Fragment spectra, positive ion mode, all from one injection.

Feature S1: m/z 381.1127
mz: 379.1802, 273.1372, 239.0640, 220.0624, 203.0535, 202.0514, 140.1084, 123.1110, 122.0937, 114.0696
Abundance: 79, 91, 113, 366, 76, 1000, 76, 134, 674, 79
ion: -, -, -, C6H15NNaO4S+, -, -, -, -, C6H13NNa+, -
Identity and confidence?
The ion is C12H26N2NaO6S2+. Class: Organic sulfuric acids and derivatives. Estimated probability 0.96. Elutes at 0.8 min.

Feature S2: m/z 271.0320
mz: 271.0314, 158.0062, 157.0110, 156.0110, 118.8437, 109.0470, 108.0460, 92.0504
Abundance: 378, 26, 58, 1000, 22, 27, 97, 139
ion: precursor, -, -, C6H6NO2S+, -, -, -, C6H6N+
Identity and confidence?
[M+H]+ of sulfamethizole (C9H10N4O2S2); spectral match. Cc1nnc(NS(=O)(=O)c2ccc(N)cc2)s1. Elutes at 2.2 min.

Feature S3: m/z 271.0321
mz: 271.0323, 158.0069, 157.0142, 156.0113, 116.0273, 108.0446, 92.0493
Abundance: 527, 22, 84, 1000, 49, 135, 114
ion: precursor, -, -, C6H6NO2S+, C3H6N3S+, C6H6NO+, C6H6N+
Best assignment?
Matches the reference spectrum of sulfamethizole. Formula C9H10N4O2S2, ion [M+H]+, structure Cc1nnc(NS(=O)(=O)c2ccc(N)cc2)s1. Elutes at 2.2 min.

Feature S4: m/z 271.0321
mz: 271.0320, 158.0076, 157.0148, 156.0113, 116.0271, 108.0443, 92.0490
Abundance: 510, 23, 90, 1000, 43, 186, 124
ion: precursor, -, -, C6H6NO2S+, C3H6N3S+, C6H6NO+, C6H6N+
Annotation?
[M+H]+ of sulfamethizole (C9H10N4O2S2); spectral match. Cc1nnc(NS(=O)(=O)c2ccc(N)cc2)s1 Stereochemistry is not determined. Elutes at 2.2 min.

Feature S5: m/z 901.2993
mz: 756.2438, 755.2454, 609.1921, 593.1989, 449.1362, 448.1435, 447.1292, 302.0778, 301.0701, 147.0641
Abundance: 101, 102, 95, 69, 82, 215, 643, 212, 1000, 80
ion: C34H44O19+•, C34H43O19+, C21H37O20+, -, -, -, C22H23O10+, C16H14O6+•, C16H13O6+, -
What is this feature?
Ion C40H53O23+, likely [M+H]+ of C40H52O23; structure open. Class: Flavonoids. Estimated probability 0.92. Elutes at 3.0 min.

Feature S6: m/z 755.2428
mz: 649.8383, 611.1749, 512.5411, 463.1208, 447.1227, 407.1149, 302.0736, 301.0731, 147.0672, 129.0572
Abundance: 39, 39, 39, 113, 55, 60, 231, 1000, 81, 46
ion: -, -, -, -, -, C23H19O7+, -, C16H13O6+, -, -
Best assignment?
Ion C34H43O19+, likely [M+H]+ of C34H42O19; structure open. Class: Flavonoids. Estimated probability 0.96. Elutes at 3.2 min.
Candidates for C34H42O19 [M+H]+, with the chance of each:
  COc1cc(O)c2c(=O)c(OC3OC(COC4OC(C)C(OC5OC(C)C(O)C(O)C5O)C(O)C4O)C(O)C(O)C3O)c(-c3ccc(O)cc3)oc2c1 (0.14)
  Catharticin, COc1cc(O)c2c(=O)c(OC3OC(COC4OC(C)C(O)C(OC5OC(C)C(O)C(O)C5O)C4O)C(O)C(O)C3O)c(-c3ccc(O)cc3)oc2c1 (0.04)
  other (0.82)

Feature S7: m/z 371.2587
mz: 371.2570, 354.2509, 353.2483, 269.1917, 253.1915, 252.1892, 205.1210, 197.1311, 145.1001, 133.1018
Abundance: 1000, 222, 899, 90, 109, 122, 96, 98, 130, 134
ion: precursor, -, C24H33O2+, C19H25O+, -, C19H24+•, -, -, -, C10H13+
Which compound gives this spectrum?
The ion is C24H35O3+. Estimated probability 1.00. Elutes at 3.6 min.

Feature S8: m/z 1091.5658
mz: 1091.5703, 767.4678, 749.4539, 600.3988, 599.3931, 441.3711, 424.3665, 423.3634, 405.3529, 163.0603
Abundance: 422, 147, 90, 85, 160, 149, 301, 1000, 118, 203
ion: precursor, C34H71O18+, C34H69O17+, -, -, C30H49O2+, -, C30H47O+, C30H45+, C6H11O5+
Annotation?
Ion C53H87O23+, likely [M+H]+ of C53H86O23; structure open. Estimated probability 0.94. Elutes at 3.8 min.
Candidates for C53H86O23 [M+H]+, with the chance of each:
  CC1(C)CC(OC2OCC(O)C(O)C2O)C2(C)CCC3(C)C(=CCC4C5(C)CCC(OC6OC(C(=O)O)C(O)C(O)C6OC6OC(CO)C(O)C(O)C6OC6OC(CO)C(O)C(O)C6O)C(C)(CO)C5CCC43C)C2C1 (in silico) (0.09)
  CC1(C)CC2C3=CCC4C5(C)CCC(OC6OC(C(=O)O)C(O)C(O)C6OC6OC(CO)C(O)C(O)C6OC6OC(CO)C(O)C(O)C6O)C(C)(CO)C5CCC4(C)C3(C)CCC2(C)CC1OC1OCC(O)C(O)C1O (0.08)
  other (0.83)

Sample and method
Sample origin: Homo sapiens
Mass spectrometer: impact
Preparation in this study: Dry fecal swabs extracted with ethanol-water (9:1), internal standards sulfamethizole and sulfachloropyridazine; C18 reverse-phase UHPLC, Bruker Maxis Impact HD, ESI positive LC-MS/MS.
Time: day 12
Clinical group: healthy
Material: feces
Extract: ethanol-water (9:1)
Method: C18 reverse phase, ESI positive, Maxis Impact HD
Dataset: Malawi Legume Study
